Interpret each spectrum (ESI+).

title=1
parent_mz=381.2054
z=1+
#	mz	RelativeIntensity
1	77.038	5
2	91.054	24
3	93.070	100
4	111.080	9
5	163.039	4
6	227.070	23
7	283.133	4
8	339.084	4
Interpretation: Tentative composition C24H29O4+. Estimated probability 0.84. RT 10.0 min.
Annotated peaks: 77.038 = C6H5+; 91.054 = C7H7+; 93.070 = C7H9+; 111.080 = C7H11O+; 163.039 = C9H7O3+; 227.070 = C14H11O3+; 283.133 = C18H19O3+ (C6H10O lost)

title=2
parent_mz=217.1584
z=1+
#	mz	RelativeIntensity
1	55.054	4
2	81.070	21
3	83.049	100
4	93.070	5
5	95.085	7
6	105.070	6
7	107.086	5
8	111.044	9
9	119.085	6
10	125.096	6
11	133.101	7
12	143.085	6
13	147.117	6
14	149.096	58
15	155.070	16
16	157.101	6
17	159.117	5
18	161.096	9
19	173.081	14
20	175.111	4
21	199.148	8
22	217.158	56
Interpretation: The ion is C15H21O+. Estimated probability 0.99. RT 10.1 min.
Annotated peaks: 55.054 = C4H7+; 81.070 = C6H9+; 83.049 = C5H7O+; 93.070 = C7H9+; 95.085 = C7H11+; 105.070 = C8H9+; 107.086 = C8H11+; 119.085 = C9H11+ (C6H10O lost); 125.096 = C8H13O+ (C7H8 lost); 133.101 = C10H13+ (C5H8O lost); 143.085 = C11H11+ (C4H10O lost); 147.117 = C11H15+ (C4H6O lost); 149.096 = C10H13O+ (C5H8 lost); 157.101 = C12H13+ (C3H8O lost); 159.117 = C12H15+ (C3H6O lost); 161.096 = C11H13O+ (C4H8 lost); 175.111 = C12H15O+ (C3H6 lost); 199.148 = C15H19+ (H2O lost); 217.158 = precursor

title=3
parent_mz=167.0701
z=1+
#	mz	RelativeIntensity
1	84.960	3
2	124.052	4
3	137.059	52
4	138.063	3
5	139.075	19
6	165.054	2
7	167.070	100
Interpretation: The ion is C9H11O3+. Estimated probability 1.00. RT 10.1 min.
Annotated peaks: 137.059 = C8H9O2+ (CH2O lost); 139.075 = C8H11O2+ (CO lost); 167.070 = precursor

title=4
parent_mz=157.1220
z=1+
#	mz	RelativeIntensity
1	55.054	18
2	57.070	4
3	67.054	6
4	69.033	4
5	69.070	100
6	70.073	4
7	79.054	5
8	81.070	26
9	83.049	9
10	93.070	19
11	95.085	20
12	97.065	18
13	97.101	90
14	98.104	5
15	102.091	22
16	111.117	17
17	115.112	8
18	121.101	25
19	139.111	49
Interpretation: The ion is C9H17O2+. Class: Lactones. Estimated probability 1.00. RT 10.3 min.
Annotated peaks: 55.054 = C4H7+; 57.070 = C4H9+; 67.054 = C5H7+ (C4H10O2 lost); 69.033 = C4H5O+ (C5H12O lost); 69.070 = C5H9+ (C4H8O2 lost); 79.054 = C6H7+ (C3H10O2 lost); 81.070 = C6H9+ (C3H8O2 lost); 83.049 = C5H7O+ (C4H10O lost); 93.070 = C7H9+ (C2H8O2 lost); 95.085 = C7H11+ (C2H6O2 lost); 97.065 = C6H9O+ (C3H8O lost); 97.101 = C7H13+ (C2H4O2 lost); 111.117 = C8H15+ (CH2O2 lost); 115.112 = C7H15O+ (C2H2O lost); 121.101 = C9H13+ (2 H2O lost); 139.111 = C9H15O+ (H2O lost)

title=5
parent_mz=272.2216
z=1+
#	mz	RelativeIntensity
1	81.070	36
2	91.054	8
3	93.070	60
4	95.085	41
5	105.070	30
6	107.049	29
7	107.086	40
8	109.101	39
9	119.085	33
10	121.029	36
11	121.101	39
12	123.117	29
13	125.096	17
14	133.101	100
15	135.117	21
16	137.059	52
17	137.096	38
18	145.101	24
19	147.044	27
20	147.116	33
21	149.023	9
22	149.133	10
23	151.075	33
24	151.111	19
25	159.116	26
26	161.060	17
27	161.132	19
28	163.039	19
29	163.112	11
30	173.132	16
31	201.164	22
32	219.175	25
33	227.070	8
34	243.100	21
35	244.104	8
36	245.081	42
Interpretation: C15H30NO3+; most likely C15H26O3 as [M+NH4]+. No structure assigned. Estimated probability 0.98. RT 10.0 min.
Annotated peaks: 81.070 = C6H9+; 91.054 = C7H7+; 93.070 = C7H9+; 95.085 = C7H11+; 105.070 = C8H9+; 107.049 = C7H7O+; 107.086 = C8H11+; 109.101 = C8H13+; 119.085 = C9H11+; 121.101 = C9H13+; 123.117 = C9H15+; 125.096 = C8H13O+; 133.101 = C10H13+; 135.117 = C10H15+; 137.059 = C8H9O2+; 137.096 = C9H13O+; 145.101 = C11H13+; 147.116 = C11H15+; 149.133 = C11H17+; 159.116 = C12H15+; 161.132 = C12H17+; 173.132 = C13H17+ (C2H13NO3 lost); 201.164 = C15H21+ (H9NO3 lost); 219.175 = C15H23O+ (2 H2O + NH3 lost)

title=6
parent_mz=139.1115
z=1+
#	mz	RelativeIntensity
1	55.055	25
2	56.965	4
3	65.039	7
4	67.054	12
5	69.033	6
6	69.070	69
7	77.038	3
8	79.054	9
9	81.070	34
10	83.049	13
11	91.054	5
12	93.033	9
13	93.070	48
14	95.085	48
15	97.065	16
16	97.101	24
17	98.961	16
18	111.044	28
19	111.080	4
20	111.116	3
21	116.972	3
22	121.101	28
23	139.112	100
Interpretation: The ion is C9H15O+. Estimated probability 1.00. RT 10.3 min.
Annotated peaks: 55.055 = C4H7+ (C5H8O lost); 65.039 = C5H5+ (C4H10O lost); 67.054 = C5H7+ (C4H8O lost); 69.033 = C4H5O+ (C5H10 lost); 69.070 = C5H9+ (C4H6O lost); 77.038 = C6H5+ (C3H10O lost); 79.054 = C6H7+ (C3H8O lost); 81.070 = C6H9+ (C3H6O lost); 83.049 = C5H7O+ (C4H8 lost); 91.054 = C7H7+ (C2H8O lost); 93.070 = C7H9+ (C2H6O lost); 95.085 = C7H11+ (C2H4O lost); 97.065 = C6H9O+ (C3H6 lost); 97.101 = C7H13+ (C2H2O lost); 111.080 = C7H11O+ (C2H4 lost); 111.116 = C8H15+ (CO lost); 121.101 = C9H13+ (H2O lost); 139.112 = precursor

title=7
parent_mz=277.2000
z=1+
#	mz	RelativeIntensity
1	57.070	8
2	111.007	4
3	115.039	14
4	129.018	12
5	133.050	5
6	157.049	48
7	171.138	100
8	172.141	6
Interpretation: C14H29O5+; most likely C14H28O5 as [M+H]+. No structure assigned. Class: Fatty Acyls. Estimated probability 0.91. RT 10.2 min.
Annotated peaks: 57.070 = C4H9+; 115.039 = C5H7O3+; 133.050 = C5H9O4+; 171.138 = C10H19O2+
Possible structures for C14H28O5 [M+H]+ (probability): 2-[2-(2-hydroxyethoxy)ethoxy]ethyl octanoate, CCCCCCCC(=O)OCCOCCOCCO 46%; not listed 54%

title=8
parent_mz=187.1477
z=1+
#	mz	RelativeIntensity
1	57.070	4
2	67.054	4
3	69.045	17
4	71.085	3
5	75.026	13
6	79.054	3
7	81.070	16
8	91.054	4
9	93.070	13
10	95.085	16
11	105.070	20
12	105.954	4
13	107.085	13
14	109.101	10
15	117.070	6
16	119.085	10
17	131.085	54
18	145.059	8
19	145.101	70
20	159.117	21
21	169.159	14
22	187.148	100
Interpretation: The ion is C14H19+. Estimated probability 1.00. RT 10.2 min.
Annotated peaks: 57.070 = C4H9+; 67.054 = C5H7+; 71.085 = C5H11+; 79.054 = C6H7+; 81.070 = C6H9+; 91.054 = C7H7+ (C7H12 lost); 93.070 = C7H9+ (C7H10 lost); 95.085 = C7H11+ (C7H8 lost); 105.070 = C8H9+ (C6H10 lost); 107.085 = C8H11+ (C6H8 lost); 109.101 = C8H13+ (C6H6 lost); 117.070 = C9H9+ (C5H10 lost); 119.085 = C9H11+ (C5H8 lost); 131.085 = C10H11+ (C4H8 lost); 145.101 = C11H13+ (C3H6 lost); 159.117 = C12H15+ (C2H4 lost); 187.148 = precursor

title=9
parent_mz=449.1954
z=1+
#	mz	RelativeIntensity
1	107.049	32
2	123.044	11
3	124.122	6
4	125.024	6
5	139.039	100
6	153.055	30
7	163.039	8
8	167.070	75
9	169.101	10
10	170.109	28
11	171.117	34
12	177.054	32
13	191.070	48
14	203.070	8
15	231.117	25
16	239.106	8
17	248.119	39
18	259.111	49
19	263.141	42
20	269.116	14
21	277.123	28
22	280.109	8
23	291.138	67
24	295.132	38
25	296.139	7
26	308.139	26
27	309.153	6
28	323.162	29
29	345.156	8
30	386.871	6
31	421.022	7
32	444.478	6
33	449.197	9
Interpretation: Tentative composition C27H29O6+. Estimated probability 0.61. RT 10.1 min.
Annotated peaks: 107.049 = C7H7O+; 123.044 = C7H7O2+; 125.024 = C6H5O3+; 139.039 = C7H7O3+; 153.055 = C8H9O3+; 163.039 = C9H7O3+; 167.070 = C9H11O3+; 169.101 = C13H13+; 170.109 = C13H14+•; 171.117 = C13H15+; 177.054 = C10H9O3+; 191.070 = C11H11O3+; 203.070 = C12H11O3+; 231.117 = C18H15+; 239.106 = C16H15O2+; 248.119 = C18H16O+•; 259.111 = C19H15O+; 269.116 = C17H17O3+; 277.123 = C19H17O2+; 291.138 = C20H19O2+; 295.132 = C19H19O3+; 308.139 = C20H20O3+•; 323.162 = C21H23O3+; 449.197 = precursor

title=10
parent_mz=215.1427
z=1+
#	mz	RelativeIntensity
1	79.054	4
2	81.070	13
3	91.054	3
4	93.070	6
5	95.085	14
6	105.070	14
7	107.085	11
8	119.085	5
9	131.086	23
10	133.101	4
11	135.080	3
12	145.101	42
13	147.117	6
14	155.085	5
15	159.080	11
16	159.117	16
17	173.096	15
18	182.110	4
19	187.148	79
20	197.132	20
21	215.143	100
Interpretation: The ion is C15H19O+. Estimated probability 1.00. RT 10.2 min.
Annotated peaks: 79.054 = C6H7+; 81.070 = C6H9+; 91.054 = C7H7+; 93.070 = C7H9+; 95.085 = C7H11+; 105.070 = C8H9+; 107.085 = C8H11+; 119.085 = C9H11+ (C6H8O lost); 131.086 = C10H11+ (C5H8O lost); 133.101 = C10H13+ (C5H6O lost); 135.080 = C9H11O+ (C6H8 lost); 145.101 = C11H13+ (C4H6O lost); 147.117 = C11H15+ (C4H4O lost); 155.085 = C12H11+ (C3H8O lost); 159.080 = C11H11O+ (C4H8 lost); 159.117 = C12H15+ (C3H4O lost); 173.096 = C12H13O+ (C3H6 lost); 187.148 = C14H19+ (CO lost); 197.132 = C15H17+ (H2O lost); 215.143 = precursor

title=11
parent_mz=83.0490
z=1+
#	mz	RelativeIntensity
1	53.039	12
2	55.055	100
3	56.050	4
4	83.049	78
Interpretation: The ion is C5H7O+. Estimated probability 1.00. RT 10.1 min.
Annotated peaks: 53.039 = C4H5+ (CH2O lost); 55.055 = C4H7+ (CO lost); 83.049 = precursor

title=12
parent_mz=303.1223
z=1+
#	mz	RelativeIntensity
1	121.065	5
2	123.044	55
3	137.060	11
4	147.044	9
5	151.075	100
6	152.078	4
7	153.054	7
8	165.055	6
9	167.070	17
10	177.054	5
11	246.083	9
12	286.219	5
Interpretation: The ion is C17H19O5+. Estimated probability 1.00. RT 10.1 min.
Annotated peaks: 121.065 = C8H9O+; 123.044 = C7H7O2+; 137.060 = C8H9O2+; 147.044 = C9H7O2+; 151.075 = C9H11O2+; 153.054 = C8H9O3+; 165.055 = C9H9O3+; 167.070 = C9H11O3+; 177.054 = C10H9O3+

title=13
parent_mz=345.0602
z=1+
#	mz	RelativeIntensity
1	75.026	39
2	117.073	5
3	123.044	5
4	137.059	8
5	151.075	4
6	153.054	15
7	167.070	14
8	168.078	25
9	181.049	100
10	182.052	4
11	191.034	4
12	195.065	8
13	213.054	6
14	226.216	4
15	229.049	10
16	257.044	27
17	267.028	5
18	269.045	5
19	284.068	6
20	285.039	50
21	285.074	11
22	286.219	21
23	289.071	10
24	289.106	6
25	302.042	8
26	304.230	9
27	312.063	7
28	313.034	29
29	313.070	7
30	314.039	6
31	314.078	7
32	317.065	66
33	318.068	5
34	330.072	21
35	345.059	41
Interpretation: Level 4: C17H13O8+. RT 10.1 min.
Annotated peaks: 123.044 = C7H7O2+; 181.049 = C9H9O4+; 191.034 = C10H7O4+; 213.054 = C13H9O3+; 229.049 = C13H9O4+; 257.044 = C14H9O5+ (C3H4O3 lost); 269.045 = C15H9O5+ (C2H4O3 lost); 285.039 = C15H9O6+ (C2H4O2 lost); 289.071 = C15H13O6+ (C2O2 lost); 313.034 = C16H9O7+ (CH4O lost); 317.065 = C16H13O7+ (CO lost); 345.059 = precursor

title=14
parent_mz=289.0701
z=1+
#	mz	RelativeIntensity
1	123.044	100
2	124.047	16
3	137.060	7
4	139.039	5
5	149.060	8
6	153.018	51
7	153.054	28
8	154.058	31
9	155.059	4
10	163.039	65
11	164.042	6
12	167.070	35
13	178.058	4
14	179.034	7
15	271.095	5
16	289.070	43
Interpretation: C15H13O6+; most likely C15H12O6 as [M+H]+. No structure assigned. Estimated probability 0.94. RT 10.0 min.
Annotated peaks: 123.044 = C7H7O2+; 137.060 = C8H9O2+; 139.039 = C7H7O3+; 149.060 = C9H9O2+; 153.018 = C7H5O4+; 153.054 = C8H9O3+; 163.039 = C9H7O3+; 179.034 = C9H7O4+; 289.070 = precursor
Possible structures for C15H12O6 [M+H]+ (probability): 2',3,4,4',6'-pentahydroxychalcone, O=C(C=Cc1ccc(O)c(O)c1)c1c(O)cc(O)cc1O 15%; Eriodictyol, O=C1CC(c2ccc(O)c(O)c2)Oc2cc(O)cc(O)c21 13%; O=C1c2cc(O)cc(O)c2OCC1c1ccc(O)c(O)c1 8%; O=C1c2c(O)cc(O)cc2OC1Cc1ccc(O)c(O)c1 6%; 3',4',5,7-Tetrahydroxyisoflavanone, O=C1c2c(O)cc(O)cc2OCC1c1ccc(O)c(O)c1 3%; not listed 55%

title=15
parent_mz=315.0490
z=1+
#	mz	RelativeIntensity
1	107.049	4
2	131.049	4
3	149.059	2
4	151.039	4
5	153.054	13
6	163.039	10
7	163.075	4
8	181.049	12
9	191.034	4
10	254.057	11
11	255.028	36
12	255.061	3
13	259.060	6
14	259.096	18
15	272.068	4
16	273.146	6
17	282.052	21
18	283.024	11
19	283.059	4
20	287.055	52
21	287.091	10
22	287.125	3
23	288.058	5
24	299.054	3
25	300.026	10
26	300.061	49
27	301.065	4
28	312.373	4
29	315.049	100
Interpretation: The ion is C16H11O7+. Estimated probability 0.93. RT 10.2 min.
Annotated peaks: 131.049 = C9H7O+; 151.039 = C8H7O3+; 163.039 = C9H7O3+; 191.034 = C10H7O4+; 254.057 = C15H10O4+•; 259.060 = C14H11O5+ (C2O2 lost); 287.055 = C15H11O6+ (CO lost); 300.026 = C15H8O7+•; 315.049 = precursor

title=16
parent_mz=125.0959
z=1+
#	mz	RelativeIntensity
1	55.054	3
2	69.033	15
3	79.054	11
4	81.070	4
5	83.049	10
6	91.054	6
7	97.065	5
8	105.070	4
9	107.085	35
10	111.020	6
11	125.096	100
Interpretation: The ion is C8H13O+. Estimated probability 1.00. RT 10.1 min.
Annotated peaks: 55.054 = C4H7+ (C4H6O lost); 69.033 = C4H5O+ (C4H8 lost); 79.054 = C6H7+ (C2H6O lost); 81.070 = C6H9+ (C2H4O lost); 83.049 = C5H7O+ (C3H6 lost); 91.054 = C7H7+ (CH6O lost); 97.065 = C6H9O+ (C2H4 lost); 107.085 = C8H11+ (H2O lost); 125.096 = precursor

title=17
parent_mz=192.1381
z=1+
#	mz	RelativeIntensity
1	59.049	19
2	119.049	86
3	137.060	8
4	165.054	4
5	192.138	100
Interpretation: The ion is C12H18NO+. Class: Benzene and substituted derivatives. Estimated probability 1.00. RT 10.1 min.
Annotated peaks: 59.049 = C3H7O+; 119.049 = C8H7O+ (C4H11N lost); 192.138 = precursor

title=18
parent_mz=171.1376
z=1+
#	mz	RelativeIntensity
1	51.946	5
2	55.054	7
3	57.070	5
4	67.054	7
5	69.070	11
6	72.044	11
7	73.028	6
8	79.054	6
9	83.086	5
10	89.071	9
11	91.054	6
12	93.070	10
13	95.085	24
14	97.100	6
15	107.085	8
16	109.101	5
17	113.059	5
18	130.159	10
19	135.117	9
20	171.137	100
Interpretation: C10H19O2+; most likely C10H18O2 as [M+H]+. No structure assigned. Estimated probability 0.95. RT 10.2 min.
Annotated peaks: 55.054 = C4H7+; 57.070 = C4H9+; 67.054 = C5H7+; 69.070 = C5H9+; 73.028 = C3H5O2+ (C7H14 lost); 79.054 = C6H7+ (C4H12O2 lost); 83.086 = C6H11+ (C4H8O2 lost); 91.054 = C7H7+ (C3H12O2 lost); 93.070 = C7H9+ (C3H10O2 lost); 95.085 = C7H11+ (C3H8O2 lost); 97.100 = C7H13+ (C3H6O2 lost); 107.085 = C8H11+ (C2H8O2 lost); 109.101 = C8H13+ (C2H6O2 lost); 113.059 = C6H9O2+ (C4H10 lost); 135.117 = C10H15+ (2 H2O lost); 171.137 = precursor

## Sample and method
Organisms in the study include: Aspergillaceae sp., Meruliaceae sp.
Mass spectrometer: Q Exactive Plus
Extract: 50/50 methanol/water
Material: unwetted wood shavings
Title: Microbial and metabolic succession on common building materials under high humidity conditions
Tags: metabolomics, built environment, wood
MassIVE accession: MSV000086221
